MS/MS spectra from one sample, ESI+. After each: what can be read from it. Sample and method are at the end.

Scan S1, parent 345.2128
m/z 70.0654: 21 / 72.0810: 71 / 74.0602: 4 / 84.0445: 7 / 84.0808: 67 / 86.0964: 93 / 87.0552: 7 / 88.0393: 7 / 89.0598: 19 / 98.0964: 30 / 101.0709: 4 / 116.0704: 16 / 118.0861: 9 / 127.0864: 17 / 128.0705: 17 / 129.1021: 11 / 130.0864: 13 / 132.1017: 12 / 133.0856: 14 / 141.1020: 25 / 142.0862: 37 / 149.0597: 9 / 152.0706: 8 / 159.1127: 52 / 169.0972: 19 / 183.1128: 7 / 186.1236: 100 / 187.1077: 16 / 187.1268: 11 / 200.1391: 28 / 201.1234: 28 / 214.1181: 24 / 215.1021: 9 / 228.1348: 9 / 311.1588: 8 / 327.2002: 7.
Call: Likely formula C15H28N4O5 ([M+H]+, ion C15H29N4O5+). RT = 1.8 min

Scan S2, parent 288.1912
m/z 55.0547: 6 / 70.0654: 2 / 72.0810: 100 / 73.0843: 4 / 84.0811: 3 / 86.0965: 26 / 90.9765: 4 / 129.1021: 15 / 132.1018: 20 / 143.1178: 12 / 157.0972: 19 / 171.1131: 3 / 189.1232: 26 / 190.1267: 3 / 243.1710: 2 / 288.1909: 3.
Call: Likely formula C13H25N3O4 ([M+H]+, ion C13H26N3O4+). Class: Polypeptides. RT = 1.9 min.
Chance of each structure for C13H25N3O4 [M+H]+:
- 36% Val-Gly-Ile, CCC(C)C(NC(=O)CNC(=O)C(N)C(C)C)C(=O)O
- 9% Val-Gly-Leu, CC(C)CC(NC(=O)CNC(=O)C(N)C(C)C)C(=O)O
- 55% not listed

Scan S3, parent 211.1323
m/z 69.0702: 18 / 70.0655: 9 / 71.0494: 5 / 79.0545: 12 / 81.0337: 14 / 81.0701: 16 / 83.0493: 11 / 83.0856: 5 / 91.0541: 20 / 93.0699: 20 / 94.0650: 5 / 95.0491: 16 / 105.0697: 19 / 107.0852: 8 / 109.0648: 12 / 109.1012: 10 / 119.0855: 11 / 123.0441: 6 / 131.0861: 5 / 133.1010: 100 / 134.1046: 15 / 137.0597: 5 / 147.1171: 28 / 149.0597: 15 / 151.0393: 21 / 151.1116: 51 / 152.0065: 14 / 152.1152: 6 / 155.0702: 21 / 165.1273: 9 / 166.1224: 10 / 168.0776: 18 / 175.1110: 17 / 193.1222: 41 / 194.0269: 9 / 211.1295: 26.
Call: Peaks explained: 193.1222 C12H17O2+, 155.0702 C8H11O3+, 151.1116 C10H15O+, 147.1171 C11H15+, 133.1010 C10H13+, 93.0699 C7H9+. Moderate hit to Jasmonic acid, CCC=CCC1C(=O)CCC1CC(=O)O; C12H18O3 as [M+H]+. The formula is firmer than the structure. Compound class: Fatty Acyls. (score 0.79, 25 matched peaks). RT = 1.9 min

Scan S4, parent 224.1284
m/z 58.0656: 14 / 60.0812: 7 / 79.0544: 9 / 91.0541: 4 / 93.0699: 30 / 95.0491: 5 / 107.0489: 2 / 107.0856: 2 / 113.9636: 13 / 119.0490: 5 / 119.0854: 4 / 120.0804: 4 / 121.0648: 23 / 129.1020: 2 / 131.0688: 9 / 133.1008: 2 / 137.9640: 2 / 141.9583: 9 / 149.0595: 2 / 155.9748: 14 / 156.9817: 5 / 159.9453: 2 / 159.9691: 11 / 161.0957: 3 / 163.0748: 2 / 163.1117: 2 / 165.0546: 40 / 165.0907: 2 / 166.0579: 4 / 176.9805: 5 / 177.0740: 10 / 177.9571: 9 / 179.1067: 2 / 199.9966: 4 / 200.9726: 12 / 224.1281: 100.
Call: Main product ions: 165.0546 C9H9O3+, 121.0648 C8H9O+, 93.0699 C7H9+. Ion formula C12H18NO3+; adduct and structure open. RT = 1.9 min

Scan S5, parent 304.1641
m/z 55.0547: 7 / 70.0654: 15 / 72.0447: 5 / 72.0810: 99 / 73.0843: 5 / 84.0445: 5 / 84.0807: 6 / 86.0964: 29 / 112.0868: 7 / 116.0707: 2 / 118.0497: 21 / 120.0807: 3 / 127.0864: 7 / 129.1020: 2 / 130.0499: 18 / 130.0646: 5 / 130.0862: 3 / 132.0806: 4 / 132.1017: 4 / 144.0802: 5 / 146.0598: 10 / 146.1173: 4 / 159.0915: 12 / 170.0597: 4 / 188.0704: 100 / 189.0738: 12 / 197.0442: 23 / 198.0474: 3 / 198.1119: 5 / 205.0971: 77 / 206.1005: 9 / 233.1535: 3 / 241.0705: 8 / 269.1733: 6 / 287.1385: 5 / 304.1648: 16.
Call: Marker ions: 159.0915 tryptophan immonium, 72.0810 valine immonium. [M+H]+, C16H21N3O3, CC(C)C(N)C(=O)NC(Cc1c[nH]c2ccccc12)C(=O)O, Val-trp [level 2] No standard was run, so an isomer is possible. Belongs to Organic acids and derivatives / Carboxylic acids and derivatives. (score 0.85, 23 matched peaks). RT = 2.0 min

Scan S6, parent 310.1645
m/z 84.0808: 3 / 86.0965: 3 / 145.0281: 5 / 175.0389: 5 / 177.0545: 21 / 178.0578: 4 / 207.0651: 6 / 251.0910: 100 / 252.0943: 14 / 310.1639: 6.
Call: [M]+, C16H24NO5, COc1cc(C=CC(=O)OCC[N+](C)(C)C)cc(OC)c1O, Sinapine [level 2]. (Phenylpropanoids and polyketides / Cinnamic acids and derivatives). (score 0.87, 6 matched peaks). RT = 1.9 min

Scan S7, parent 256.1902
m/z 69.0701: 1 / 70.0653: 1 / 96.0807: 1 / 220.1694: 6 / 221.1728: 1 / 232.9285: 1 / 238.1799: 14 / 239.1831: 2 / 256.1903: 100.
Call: Likely formula C14H25NO3 ([M+H]+, ion C14H26NO3+). RT = 1.8 min

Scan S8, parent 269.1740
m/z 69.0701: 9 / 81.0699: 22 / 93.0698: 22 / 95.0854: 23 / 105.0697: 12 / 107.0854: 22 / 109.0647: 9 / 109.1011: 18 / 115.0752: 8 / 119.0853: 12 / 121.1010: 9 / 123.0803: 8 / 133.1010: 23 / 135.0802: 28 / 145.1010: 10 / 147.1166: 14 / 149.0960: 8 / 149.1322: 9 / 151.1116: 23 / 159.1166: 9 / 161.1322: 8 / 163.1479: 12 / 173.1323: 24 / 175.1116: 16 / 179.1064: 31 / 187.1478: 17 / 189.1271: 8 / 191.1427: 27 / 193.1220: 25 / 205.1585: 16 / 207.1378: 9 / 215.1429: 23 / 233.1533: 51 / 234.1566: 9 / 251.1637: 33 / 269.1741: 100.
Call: Level 3: related to the [M+H-H2O]+ ion of Dihydroartemisinin, CC1CCC2C(C)C(O)OC3OC4(C)CCC1C32OO4, with +H2 (+2.0157 Da). 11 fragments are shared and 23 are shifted. Ion formula C15H25O4+. The scaffold is a hypothesis. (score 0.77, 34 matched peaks). RT = 2.0 min

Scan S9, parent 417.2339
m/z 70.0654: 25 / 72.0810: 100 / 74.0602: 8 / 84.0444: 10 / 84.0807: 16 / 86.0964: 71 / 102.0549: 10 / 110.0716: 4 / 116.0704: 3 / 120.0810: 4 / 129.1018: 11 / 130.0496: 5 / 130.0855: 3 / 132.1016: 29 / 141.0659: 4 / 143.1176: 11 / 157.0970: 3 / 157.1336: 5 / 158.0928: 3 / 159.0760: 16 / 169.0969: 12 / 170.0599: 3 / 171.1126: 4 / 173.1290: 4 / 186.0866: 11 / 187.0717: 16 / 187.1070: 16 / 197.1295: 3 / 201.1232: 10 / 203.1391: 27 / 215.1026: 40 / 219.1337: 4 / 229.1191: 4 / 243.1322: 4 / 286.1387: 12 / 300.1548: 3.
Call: Likely formula C18H32N4O7 ([M+H]+, ion C18H33N4O7+). RT = 1.9 min

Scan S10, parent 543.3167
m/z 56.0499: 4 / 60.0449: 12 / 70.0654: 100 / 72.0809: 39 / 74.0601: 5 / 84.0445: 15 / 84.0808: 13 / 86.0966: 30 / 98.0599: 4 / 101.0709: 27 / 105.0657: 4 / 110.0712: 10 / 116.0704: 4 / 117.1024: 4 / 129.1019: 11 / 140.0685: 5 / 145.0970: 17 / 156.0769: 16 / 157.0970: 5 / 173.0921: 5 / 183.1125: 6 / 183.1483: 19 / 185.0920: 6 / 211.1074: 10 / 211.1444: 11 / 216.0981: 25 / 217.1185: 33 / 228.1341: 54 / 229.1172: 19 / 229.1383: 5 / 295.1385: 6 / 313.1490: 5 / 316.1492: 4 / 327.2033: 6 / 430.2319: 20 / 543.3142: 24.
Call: Fragments: 228.1341 C10H18N3O3+, 216.0981 C8H14N3O4+, 101.0709 C4H9N2O+, 86.0966 C5H12N+, 72.0809 C4H10N+, 70.0654 C4H8N+. Likely formula C24H42N6O8 ([M+H]+, ion C24H43N6O8+). Class: Polypeptides. RT = 1.9 min

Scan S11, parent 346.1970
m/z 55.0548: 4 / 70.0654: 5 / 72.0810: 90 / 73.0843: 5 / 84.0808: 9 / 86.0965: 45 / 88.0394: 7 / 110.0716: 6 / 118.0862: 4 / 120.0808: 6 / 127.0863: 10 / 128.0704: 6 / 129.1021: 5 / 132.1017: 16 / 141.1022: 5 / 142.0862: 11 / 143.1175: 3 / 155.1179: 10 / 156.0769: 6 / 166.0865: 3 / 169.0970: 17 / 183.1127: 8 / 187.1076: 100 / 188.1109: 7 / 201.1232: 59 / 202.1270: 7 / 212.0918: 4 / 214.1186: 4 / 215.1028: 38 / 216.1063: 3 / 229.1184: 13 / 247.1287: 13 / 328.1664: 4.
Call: Fragment formulas: 201.1232 C9H17N2O3+, 187.1076 C8H15N2O3+, 72.0810 C4H10N+. Likely formula C15H27N3O6 ([M+H]+, ion C15H28N3O6+). Class: Polypeptides. RT = 1.9 min.
Chance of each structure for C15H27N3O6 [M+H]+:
- 9% Val-Asp-Ile, CCC(C)C(NC(=O)C(CC(=O)O)NC(=O)C(N)C(C)C)C(=O)O
- 7% Val-Asp-Leu, CC(C)CC(NC(=O)C(CC(=O)O)NC(=O)C(N)C(C)C)C(=O)O
- 84% not listed

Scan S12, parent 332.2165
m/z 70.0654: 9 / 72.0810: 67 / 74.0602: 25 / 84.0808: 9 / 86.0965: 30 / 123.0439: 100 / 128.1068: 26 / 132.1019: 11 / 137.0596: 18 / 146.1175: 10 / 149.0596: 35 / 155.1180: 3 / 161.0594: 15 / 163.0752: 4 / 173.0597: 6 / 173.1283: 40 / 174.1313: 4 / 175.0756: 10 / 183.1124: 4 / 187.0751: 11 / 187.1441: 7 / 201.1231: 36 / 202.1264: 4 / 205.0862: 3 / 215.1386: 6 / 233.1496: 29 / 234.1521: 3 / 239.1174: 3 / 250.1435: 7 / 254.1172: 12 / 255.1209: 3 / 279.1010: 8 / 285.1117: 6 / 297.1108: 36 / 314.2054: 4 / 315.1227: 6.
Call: Likely formula C15H29N3O5 ([M+H]+, ion C15H30N3O5+). RT = 2.0 min

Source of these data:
Source: Mus musculus
Instrument: Q Exactive
Preparation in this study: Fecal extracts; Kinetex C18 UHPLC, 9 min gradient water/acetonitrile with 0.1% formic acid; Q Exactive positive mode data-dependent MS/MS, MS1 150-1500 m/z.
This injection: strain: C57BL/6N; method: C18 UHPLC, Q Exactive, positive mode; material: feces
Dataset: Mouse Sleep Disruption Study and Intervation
